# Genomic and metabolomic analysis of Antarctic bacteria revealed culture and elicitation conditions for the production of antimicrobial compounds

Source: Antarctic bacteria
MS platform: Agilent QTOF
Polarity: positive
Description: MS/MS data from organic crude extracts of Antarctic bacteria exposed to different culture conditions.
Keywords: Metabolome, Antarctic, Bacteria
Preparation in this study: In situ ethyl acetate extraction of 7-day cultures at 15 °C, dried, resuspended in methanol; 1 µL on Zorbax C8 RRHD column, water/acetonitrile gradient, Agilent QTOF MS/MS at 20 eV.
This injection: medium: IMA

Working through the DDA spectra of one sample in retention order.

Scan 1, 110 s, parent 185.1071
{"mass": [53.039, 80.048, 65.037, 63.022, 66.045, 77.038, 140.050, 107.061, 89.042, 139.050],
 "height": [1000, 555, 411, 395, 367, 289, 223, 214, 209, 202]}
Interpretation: Likely formula C12H12N2 ([M+H]+, ion C12H13N2+). Estimated probability 0.96.
Peaks: 140.050 = C10H6N+; 107.061 = C6H7N2+; 80.048 = C5H6N+; 77.038 = C6H5+; 65.037 = C5H5+; 63.022 = C5H3+; 53.039 = C4H5+

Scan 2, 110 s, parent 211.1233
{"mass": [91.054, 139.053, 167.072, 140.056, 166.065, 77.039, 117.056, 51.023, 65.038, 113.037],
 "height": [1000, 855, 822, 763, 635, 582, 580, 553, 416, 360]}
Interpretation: The ion is C14H15N2+. Estimated probability 1.00.
Peaks: 166.065 = C12H8N+; 139.053 = C11H7+; 113.037 = C9H5+; 91.054 = C7H7+; 77.039 = C6H5+; 65.038 = C5H5+; 51.023 = C4H3+

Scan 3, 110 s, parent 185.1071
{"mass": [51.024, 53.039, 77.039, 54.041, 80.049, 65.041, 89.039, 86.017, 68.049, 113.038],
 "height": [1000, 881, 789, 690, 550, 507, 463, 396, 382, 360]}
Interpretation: Likely formula C12H12N2 ([M+H]+, ion C12H13N2+). Estimated probability 0.95.
Peaks: 113.038 = C9H5+; 89.039 = C7H5+; 80.049 = C5H6N+; 77.039 = C6H5+; 68.049 = C4H6N+; 53.039 = C4H5+; 51.024 = C4H3+
Ranked candidates for C12H12N2 [M+H]+: N-Phenyl-1,4-benzenediamine, Nc1ccc(Nc2ccccc2)cc1 0.08; 2-N-phenylbenzene-1,2-diamine, Nc1ccccc1Nc1ccccc1 0.05; other 0.87

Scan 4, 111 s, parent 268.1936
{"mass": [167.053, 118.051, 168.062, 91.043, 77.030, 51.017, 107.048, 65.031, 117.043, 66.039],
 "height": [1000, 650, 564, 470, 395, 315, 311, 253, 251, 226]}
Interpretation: Not annotated.

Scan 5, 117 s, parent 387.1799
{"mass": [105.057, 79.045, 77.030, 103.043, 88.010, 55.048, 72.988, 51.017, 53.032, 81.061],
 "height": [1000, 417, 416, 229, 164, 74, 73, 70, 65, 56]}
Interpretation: No confident match or formula.

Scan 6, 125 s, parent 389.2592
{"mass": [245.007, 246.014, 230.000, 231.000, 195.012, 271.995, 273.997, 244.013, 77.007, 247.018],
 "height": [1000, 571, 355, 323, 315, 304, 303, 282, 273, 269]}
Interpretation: No annotation.

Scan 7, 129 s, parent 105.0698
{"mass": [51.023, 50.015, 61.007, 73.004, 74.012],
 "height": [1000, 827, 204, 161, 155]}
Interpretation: The ion is C8H9+. Estimated probability 1.00.
Peaks: 51.023 = C4H3+

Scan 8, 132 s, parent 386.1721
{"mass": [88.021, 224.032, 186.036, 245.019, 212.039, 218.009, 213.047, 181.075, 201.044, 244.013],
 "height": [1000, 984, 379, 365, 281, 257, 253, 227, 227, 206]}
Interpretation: No annotation.

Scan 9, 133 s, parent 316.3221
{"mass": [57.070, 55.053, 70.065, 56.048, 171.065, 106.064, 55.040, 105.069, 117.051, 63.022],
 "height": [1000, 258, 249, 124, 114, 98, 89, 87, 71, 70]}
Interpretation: The ion is C19H42NO2+. Estimated probability 0.96.
Peaks: 70.065 = C4H8N+; 57.070 = C4H9+; 56.048 = C3H6N+; 55.053 = C4H7+
Ranked candidates for C19H41NO2 [M+H]+: 2-[2-hydroxyethyl(pentadecyl)amino]ethanol, CCCCCCCCCCCCCCCN(CCO)CCO 0.26; other 0.74

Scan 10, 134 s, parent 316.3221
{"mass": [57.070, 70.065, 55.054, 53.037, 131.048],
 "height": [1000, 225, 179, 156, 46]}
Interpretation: The ion is C19H42NO2+. Estimated probability 0.96.
Peaks: 70.065 = C4H8N+; 57.070 = C4H9+; 55.054 = C4H7+; 53.037 = C4H5+
Ranked candidates for C19H41NO2 [M+H]+: 2-[2-hydroxyethyl(pentadecyl)amino]ethanol, CCCCCCCCCCCCCCCN(CCO)CCO 0.26; other 0.74

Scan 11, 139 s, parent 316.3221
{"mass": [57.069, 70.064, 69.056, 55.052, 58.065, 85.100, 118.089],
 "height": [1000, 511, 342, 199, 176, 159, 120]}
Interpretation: The ion is C19H42NO2+. Estimated probability 0.96.
Peaks: 85.100 = C6H13+; 70.064 = C4H8N+; 58.065 = C3H8N+; 57.069 = C4H9+
Ranked candidates for C19H41NO2 [M+H]+: 2-[2-hydroxyethyl(pentadecyl)amino]ethanol, CCCCCCCCCCCCCCCN(CCO)CCO 0.26; other 0.74

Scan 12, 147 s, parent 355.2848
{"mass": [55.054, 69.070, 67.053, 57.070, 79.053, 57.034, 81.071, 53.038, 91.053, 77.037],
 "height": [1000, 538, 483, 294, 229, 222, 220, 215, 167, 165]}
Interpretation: The ion is C21H39O4+. Estimated probability 1.00.
Peaks: 91.053 = C7H7+; 79.053 = C6H7+; 69.070 = C5H9+; 67.053 = C5H7+; 57.070 = C4H9+; 57.034 = C3H5O+; 55.054 = C4H7+; 53.038 = C4H5+

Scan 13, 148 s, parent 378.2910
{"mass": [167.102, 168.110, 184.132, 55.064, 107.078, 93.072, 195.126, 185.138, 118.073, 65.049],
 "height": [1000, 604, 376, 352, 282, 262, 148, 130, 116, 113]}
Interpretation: No annotation.

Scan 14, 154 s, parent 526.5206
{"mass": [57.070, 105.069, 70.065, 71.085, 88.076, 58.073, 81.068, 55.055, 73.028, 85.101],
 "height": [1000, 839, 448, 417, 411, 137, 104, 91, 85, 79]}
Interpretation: The ion is C33H68NO3+. Estimated probability 0.96.
Peaks: 105.069 = C8H9+; 85.101 = C6H13+; 73.028 = C3H5O2+; 71.085 = C5H11+; 57.070 = C4H9+; 55.055 = C4H7+

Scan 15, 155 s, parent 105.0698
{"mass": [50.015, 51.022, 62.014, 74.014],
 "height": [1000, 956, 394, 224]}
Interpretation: The ion is C8H9+. Estimated probability 1.00.
Peaks: 51.022 = C4H3+

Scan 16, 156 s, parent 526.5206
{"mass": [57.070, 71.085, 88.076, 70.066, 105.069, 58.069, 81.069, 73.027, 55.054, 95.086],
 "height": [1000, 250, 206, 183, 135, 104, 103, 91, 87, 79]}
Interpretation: The ion is C33H68NO3+. Estimated probability 0.96.
Peaks: 105.069 = C8H9+; 95.086 = C7H11+; 81.069 = C6H9+; 73.027 = C3H5O2+; 71.085 = C5H11+; 57.070 = C4H9+; 55.054 = C4H7+

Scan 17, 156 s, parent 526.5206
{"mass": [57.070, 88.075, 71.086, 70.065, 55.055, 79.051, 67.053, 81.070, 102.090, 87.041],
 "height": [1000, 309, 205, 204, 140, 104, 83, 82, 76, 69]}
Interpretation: The ion is C33H68NO3+. Estimated probability 0.96.
Peaks: 81.070 = C6H9+; 71.086 = C5H11+; 67.053 = C5H7+; 57.070 = C4H9+; 55.055 = C4H7+

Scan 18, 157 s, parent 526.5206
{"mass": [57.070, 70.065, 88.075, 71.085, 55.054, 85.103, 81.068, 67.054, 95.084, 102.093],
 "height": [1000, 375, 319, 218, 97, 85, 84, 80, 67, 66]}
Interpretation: The ion is C33H68NO3+. Estimated probability 0.96.
Peaks: 95.084 = C7H11+; 81.068 = C6H9+; 71.085 = C5H11+; 67.054 = C5H7+; 57.070 = C4H9+; 55.054 = C4H7+

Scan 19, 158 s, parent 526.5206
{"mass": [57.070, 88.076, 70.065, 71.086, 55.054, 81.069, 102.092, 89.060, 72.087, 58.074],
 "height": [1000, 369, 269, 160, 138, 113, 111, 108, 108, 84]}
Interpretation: The ion is C33H68NO3+. Estimated probability 0.96.
Peaks: 81.069 = C6H9+; 71.086 = C5H11+; 57.070 = C4H9+; 55.054 = C4H7+

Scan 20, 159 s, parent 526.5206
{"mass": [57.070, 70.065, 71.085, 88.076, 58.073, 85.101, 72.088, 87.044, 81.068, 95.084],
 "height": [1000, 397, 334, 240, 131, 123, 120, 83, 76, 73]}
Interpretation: The ion is C33H68NO3+. Estimated probability 0.96.
Peaks: 95.084 = C7H11+; 87.044 = C4H7O2+; 85.101 = C6H13+; 81.068 = C6H9+; 71.085 = C5H11+; 57.070 = C4H9+

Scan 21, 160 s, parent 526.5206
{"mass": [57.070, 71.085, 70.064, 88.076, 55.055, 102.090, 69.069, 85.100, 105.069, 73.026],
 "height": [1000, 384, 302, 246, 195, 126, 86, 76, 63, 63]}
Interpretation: The ion is C33H68NO3+. Estimated probability 0.96.
Peaks: 105.069 = C8H9+; 85.100 = C6H13+; 71.085 = C5H11+; 69.069 = C5H9+; 57.070 = C4H9+; 55.055 = C4H7+

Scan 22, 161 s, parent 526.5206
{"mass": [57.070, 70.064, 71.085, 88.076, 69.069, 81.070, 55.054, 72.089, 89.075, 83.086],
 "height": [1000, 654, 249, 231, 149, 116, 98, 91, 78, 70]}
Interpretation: The ion is C33H68NO3+. Estimated probability 0.96.
Peaks: 83.086 = C6H11+; 81.070 = C6H9+; 71.085 = C5H11+; 69.069 = C5H9+; 57.070 = C4H9+; 55.054 = C4H7+

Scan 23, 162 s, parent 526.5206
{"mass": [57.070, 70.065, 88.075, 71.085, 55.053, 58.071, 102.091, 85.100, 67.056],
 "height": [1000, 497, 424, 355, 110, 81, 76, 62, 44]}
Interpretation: The ion is C33H68NO3+. Estimated probability 0.96.
Peaks: 85.100 = C6H13+; 71.085 = C5H11+; 57.070 = C4H9+; 55.053 = C4H7+

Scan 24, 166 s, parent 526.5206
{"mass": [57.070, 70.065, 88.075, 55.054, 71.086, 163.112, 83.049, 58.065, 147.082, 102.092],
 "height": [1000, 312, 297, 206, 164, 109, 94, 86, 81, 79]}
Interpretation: The ion is C33H68NO3+. Estimated probability 0.96.
Peaks: 163.112 = C11H15O+; 83.049 = C5H7O+; 71.086 = C5H11+; 57.070 = C4H9+; 55.054 = C4H7+

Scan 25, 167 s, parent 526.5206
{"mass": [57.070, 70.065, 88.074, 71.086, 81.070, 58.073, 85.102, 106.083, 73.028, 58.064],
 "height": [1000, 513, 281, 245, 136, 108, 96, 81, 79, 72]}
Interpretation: The ion is C33H68NO3+. Estimated probability 0.96.
Peaks: 85.102 = C6H13+; 81.070 = C6H9+; 73.028 = C3H5O2+; 71.086 = C5H11+; 57.070 = C4H9+

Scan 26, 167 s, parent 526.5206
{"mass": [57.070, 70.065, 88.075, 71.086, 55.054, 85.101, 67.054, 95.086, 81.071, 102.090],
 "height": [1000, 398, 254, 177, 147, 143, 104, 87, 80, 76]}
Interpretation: The ion is C33H68NO3+. Estimated probability 0.96.
Peaks: 95.086 = C7H11+; 85.101 = C6H13+; 81.071 = C6H9+; 71.086 = C5H11+; 67.054 = C5H7+; 57.070 = C4H9+; 55.054 = C4H7+

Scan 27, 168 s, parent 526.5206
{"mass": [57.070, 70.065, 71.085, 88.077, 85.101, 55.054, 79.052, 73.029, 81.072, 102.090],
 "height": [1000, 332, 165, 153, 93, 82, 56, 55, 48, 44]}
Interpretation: The ion is C33H68NO3+. Estimated probability 0.96.
Peaks: 85.101 = C6H13+; 73.029 = C3H5O2+; 71.085 = C5H11+; 57.070 = C4H9+; 55.054 = C4H7+

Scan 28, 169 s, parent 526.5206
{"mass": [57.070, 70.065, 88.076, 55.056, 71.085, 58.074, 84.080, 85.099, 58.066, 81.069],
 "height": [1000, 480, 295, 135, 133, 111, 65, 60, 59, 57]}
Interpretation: The ion is C33H68NO3+. Estimated probability 0.96.
Peaks: 85.099 = C6H13+; 81.069 = C6H9+; 71.085 = C5H11+; 57.070 = C4H9+; 55.056 = C4H7+

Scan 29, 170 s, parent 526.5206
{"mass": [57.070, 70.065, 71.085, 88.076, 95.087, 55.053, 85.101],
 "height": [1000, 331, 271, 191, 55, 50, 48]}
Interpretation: The ion is C33H68NO3+. Estimated probability 0.96.
Peaks: 95.087 = C7H11+; 85.101 = C6H13+; 71.085 = C5H11+; 57.070 = C4H9+; 55.053 = C4H7+

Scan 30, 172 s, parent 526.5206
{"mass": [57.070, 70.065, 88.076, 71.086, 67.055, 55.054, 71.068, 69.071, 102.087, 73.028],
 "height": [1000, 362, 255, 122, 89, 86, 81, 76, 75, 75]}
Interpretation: The ion is C33H68NO3+. Estimated probability 0.96.
Peaks: 73.028 = C3H5O2+; 71.086 = C5H11+; 69.071 = C5H9+; 67.055 = C5H7+; 57.070 = C4H9+; 55.054 = C4H7+

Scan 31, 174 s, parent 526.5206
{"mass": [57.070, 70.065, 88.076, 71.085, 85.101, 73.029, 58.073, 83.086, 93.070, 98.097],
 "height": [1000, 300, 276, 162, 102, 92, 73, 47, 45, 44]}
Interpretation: The ion is C33H68NO3+. Estimated probability 0.96.
Peaks: 93.070 = C7H9+; 85.101 = C6H13+; 83.086 = C6H11+; 73.029 = C3H5O2+; 71.085 = C5H11+; 57.070 = C4H9+

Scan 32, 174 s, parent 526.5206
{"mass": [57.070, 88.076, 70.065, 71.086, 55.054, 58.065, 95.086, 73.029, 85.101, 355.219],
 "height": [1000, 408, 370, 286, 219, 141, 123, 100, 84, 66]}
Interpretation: The ion is C33H68NO3+. Estimated probability 0.96.
Peaks: 95.086 = C7H11+; 85.101 = C6H13+; 73.029 = C3H5O2+; 71.086 = C5H11+; 57.070 = C4H9+; 55.054 = C4H7+

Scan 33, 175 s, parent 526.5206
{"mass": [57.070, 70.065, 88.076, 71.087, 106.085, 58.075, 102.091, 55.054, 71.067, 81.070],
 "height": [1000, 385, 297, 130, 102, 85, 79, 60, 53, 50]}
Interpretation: The ion is C33H68NO3+. Estimated probability 0.96.
Peaks: 81.070 = C6H9+; 71.087 = C5H11+; 57.070 = C4H9+; 55.054 = C4H7+

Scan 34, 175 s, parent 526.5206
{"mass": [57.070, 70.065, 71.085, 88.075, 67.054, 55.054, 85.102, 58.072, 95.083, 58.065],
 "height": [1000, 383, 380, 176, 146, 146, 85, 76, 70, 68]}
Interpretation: The ion is C33H68NO3+. Estimated probability 0.96.
Peaks: 85.102 = C6H13+; 71.085 = C5H11+; 67.054 = C5H7+; 57.070 = C4H9+; 55.054 = C4H7+

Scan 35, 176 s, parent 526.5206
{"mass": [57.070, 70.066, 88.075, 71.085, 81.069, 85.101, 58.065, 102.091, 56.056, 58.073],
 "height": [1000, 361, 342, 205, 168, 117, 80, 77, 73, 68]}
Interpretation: The ion is C33H68NO3+. Estimated probability 0.96.
Peaks: 85.101 = C6H13+; 81.069 = C6H9+; 71.085 = C5H11+; 57.070 = C4H9+

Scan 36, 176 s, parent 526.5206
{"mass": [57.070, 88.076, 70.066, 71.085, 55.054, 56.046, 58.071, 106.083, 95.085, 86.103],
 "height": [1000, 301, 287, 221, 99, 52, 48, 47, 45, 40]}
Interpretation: The ion is C33H68NO3+. Estimated probability 0.96.
Peaks: 95.085 = C7H11+; 71.085 = C5H11+; 57.070 = C4H9+; 55.054 = C4H7+

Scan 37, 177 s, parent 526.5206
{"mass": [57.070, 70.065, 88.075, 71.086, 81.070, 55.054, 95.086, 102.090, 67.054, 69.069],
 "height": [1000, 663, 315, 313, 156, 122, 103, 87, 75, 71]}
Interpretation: The ion is C33H68NO3+. Estimated probability 0.96.
Peaks: 95.086 = C7H11+; 81.070 = C6H9+; 71.086 = C5H11+; 69.069 = C5H9+; 67.054 = C5H7+; 57.070 = C4H9+; 55.054 = C4H7+

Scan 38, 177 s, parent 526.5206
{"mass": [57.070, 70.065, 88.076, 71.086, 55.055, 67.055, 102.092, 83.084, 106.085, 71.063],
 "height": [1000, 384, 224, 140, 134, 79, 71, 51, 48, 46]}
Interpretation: The ion is C33H68NO3+. Estimated probability 0.96.
Peaks: 83.084 = C6H11+; 71.086 = C5H11+; 67.055 = C5H7+; 57.070 = C4H9+; 55.055 = C4H7+
